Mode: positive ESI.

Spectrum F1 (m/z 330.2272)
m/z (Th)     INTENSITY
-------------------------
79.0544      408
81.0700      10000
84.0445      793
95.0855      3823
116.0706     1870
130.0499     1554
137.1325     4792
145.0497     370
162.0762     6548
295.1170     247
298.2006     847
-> Likely formula C17H31NO5 ([M+H]+, ion C17H32NO5+). Elutes at 312 s.
Annotated peaks: 298.2006 C16H28NO4+ loss of CH4O; 162.0762 C6H12NO4+ loss of C11H20O; 137.1325 C10H17+ loss of C7H15NO5; 130.0499 C5H8NO3+; 116.0706 C5H10NO2+; 95.0855 C7H11+; 84.0445 C4H6NO+; 81.0700 C6H9+; 79.0544 C6H7+

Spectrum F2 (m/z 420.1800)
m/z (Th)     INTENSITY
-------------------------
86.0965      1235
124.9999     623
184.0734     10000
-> Unassigned. Elutes at 312 s.

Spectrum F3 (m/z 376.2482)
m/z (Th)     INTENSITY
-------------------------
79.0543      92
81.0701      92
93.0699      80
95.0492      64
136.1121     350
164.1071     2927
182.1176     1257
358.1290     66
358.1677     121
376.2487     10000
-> Ion formula C22H34NO4+; adduct and structure open. Elutes at 314 s.
Annotated peaks: 376.2487 C22H34NO4+ (precursor); 182.1176 C10H16NO2+ loss of C12H18O2; 164.1071 C10H14NO+; 136.1121 C9H14N+

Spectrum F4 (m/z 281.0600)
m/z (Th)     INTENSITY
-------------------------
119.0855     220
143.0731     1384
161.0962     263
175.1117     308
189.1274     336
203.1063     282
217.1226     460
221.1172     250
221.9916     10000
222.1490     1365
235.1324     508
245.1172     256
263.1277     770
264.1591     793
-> No annotation. Elutes at 324 s.

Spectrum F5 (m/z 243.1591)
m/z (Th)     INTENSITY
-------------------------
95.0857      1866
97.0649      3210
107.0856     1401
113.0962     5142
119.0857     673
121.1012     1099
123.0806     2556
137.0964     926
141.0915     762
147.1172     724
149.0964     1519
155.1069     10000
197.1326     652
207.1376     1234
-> Likely formula C13H22O4 ([M+H]+, ion C13H23O4+). Elutes at 328 s.
Annotated peaks: 207.1376 C13H19O2+ loss of 2 H2O; 155.1069 C9H15O2+ loss of C4H8O2; 149.0964 C10H13O+ loss of C3H10O3; 147.1172 C11H15+ loss of C2H8O4; 141.0915 C8H13O2+ loss of C5H10O2; 137.0964 C9H13O+ loss of C4H10O3; 123.0806 C8H11O+ loss of C5H12O3; 119.0857 C9H11+ loss of C4H12O4; 113.0962 C7H13O+ loss of C6H10O3; 107.0856 C8H11+ loss of C5H12O4; 97.0649 C6H9O+ loss of C7H14O3; 95.0857 C7H11+ loss of C6H12O4

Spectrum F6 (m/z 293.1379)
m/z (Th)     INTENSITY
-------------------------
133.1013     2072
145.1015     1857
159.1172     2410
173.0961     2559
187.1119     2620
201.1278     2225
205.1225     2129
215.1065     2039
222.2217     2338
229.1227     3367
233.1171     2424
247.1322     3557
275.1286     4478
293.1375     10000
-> Ion formula C16H21O5+; adduct and structure open. Elutes at 331 s.
Annotated peaks: 293.1375 C16H21O5+ (precursor); 275.1286 C16H19O4+ loss of H2O; 247.1322 C15H19O3+ loss of CH2O2; 233.1171 C14H17O3+ loss of C2H4O2; 229.1227 C15H17O2+ loss of CH2O2 + H2O; 215.1065 C14H15O2+ loss of C2H6O3; 205.1225 C13H17O2+ loss of C3H4O3; 201.1278 C14H17O+ loss of C2H4O4; 187.1119 C13H15O+ loss of C3H6O4; 173.0961 C12H13O+ loss of C4H8O4; 159.1172 C12H15+ loss of C4H6O5

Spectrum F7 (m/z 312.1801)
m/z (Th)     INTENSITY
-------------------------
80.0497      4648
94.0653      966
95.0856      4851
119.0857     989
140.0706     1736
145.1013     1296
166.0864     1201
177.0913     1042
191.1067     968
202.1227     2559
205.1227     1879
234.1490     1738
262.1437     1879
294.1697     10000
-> Ion formula C16H26NO5+; adduct and structure open. Another ion of the same compound would help confirm this. Elutes at 331 s.
Annotated peaks: 294.1697 C16H24NO4+ loss of H2O; 262.1437 C15H20NO3+ loss of CH6O2; 234.1490 C14H20NO2+ loss of C2H6O3; 205.1227 C13H17O2+ loss of C3H9NO3; 202.1227 C13H16NO+ loss of C3H10O4; 191.1067 C12H15O2+ loss of C4H11NO3; 177.0913 C11H13O2+ loss of C5H13NO3; 166.0864 C9H12NO2+ loss of C7H14O3; 140.0706 C7H10NO2+ loss of C9H16O3; 119.0857 C9H11+ loss of C7H15NO5; 95.0856 C7H11+; 94.0653 C6H8N+; 80.0497 C5H6N+

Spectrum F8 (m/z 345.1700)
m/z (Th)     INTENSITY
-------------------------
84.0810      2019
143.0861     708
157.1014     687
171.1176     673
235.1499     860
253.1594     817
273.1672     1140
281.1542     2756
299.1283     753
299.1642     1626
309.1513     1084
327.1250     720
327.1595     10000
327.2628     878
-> No annotation. Elutes at 335 s.

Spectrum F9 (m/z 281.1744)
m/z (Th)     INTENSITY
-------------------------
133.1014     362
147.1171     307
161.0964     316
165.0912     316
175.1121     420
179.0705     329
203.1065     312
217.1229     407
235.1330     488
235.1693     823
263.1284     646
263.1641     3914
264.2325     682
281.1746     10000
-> Likely formula C16H24O4 ([M+H]+, ion C16H25O4+). Elutes at 335 s.
Annotated peaks: 281.1746 C16H25O4+ (precursor); 263.1641 C16H23O3+ loss of H2O; 235.1693 C15H23O2+ loss of CH2O2; 235.1330 C14H19O3+ loss of C2H6O; 217.1229 C14H17O2+ loss of C2H8O2; 203.1065 C13H15O2+ loss of C3H10O2; 179.0705 C10H11O3+ loss of C6H14O; 175.1121 C12H15O+ loss of C4H10O3; 165.0912 C10H13O2+ loss of C6H12O2; 161.0964 C11H13O+ loss of C5H12O3; 147.1171 C11H15+ loss of C5H10O4

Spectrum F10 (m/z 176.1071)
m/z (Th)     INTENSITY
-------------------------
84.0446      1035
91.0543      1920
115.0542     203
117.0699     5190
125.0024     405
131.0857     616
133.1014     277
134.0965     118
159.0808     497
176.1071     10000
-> Likely formula C11H13NO ([M+H]+, ion C11H14NO+). Elutes at 344 s.
Ranked candidates: O=C1CCC(Cc2ccccc2)N1 as [M+H]+: 0.16; 4-amino-5-phenylpentanoic acid, NC(CCC(=O)O)Cc1ccccc1 as [M+H-H2O]+: 0.03; other: 0.81
Annotated peaks: 176.1071 C11H14NO+ (precursor); 159.0808 C11H11O+ loss of NH3; 131.0857 C10H11+ loss of CH3NO; 117.0699 C9H9+ loss of C2H5NO; 91.0543 C7H7+ loss of C4H7NO; 84.0446 C4H6NO+ loss of C7H8

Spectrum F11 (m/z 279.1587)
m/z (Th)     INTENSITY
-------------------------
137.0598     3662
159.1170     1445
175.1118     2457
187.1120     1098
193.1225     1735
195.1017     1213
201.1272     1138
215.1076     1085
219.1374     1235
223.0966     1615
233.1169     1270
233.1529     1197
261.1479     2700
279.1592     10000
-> Ion formula C16H23O4+; adduct and structure open. Elutes at 346 s.
Annotated peaks: 279.1592 C16H23O4+ (precursor); 261.1479 C16H21O3+ loss of H2O; 233.1529 C15H21O2+ loss of CH2O2; 233.1169 C14H17O3+ loss of C2H6O; 223.0966 C12H15O4+ loss of C4H8; 219.1374 C14H19O2+ loss of C2H4O2; 215.1076 C14H15O2+ loss of C2H8O2; 201.1272 C14H17O+ loss of C2H6O3; 195.1017 C11H15O3+ loss of C5H8O; 193.1225 C12H17O2+ loss of C4H6O2; 187.1120 C13H15O+ loss of C3H8O3; 175.1118 C12H15O+ loss of C4H8O3; 159.1170 C12H15+ loss of C4H8O4; 137.0598 C8H9O2+ loss of C8H14O2

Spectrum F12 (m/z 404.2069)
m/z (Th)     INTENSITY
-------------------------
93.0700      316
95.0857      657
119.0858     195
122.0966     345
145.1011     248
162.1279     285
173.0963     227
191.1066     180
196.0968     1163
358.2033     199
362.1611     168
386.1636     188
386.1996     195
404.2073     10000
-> Likely formula C22H29NO6 ([M+H]+, ion C22H30NO6+). Elutes at 348 s.
Annotated peaks: 404.2073 C22H30NO6+ (precursor); 362.1611 C19H24NO6+ loss of C3H6; 196.0968 C10H14NO3+; 191.1066 C12H15O2+; 173.0963 C12H13O+; 162.1279 C11H16N+; 122.0966 C8H12N+; 119.0858 C9H11+; 95.0857 C7H11+; 93.0700 C7H9+

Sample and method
Source given for the study: environmental samples
Instrument: Q Exactive
Preparation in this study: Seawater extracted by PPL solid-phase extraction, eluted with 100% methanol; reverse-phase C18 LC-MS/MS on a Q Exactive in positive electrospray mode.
Run details: material: seawater dissolved organic matter; latitude and longitude as deposited: 34.85 N, 121.58 W; extract: PPL solid-phase extraction, methanol elution; method: C18 reverse phase, positive ESI, Q Exactive
Project: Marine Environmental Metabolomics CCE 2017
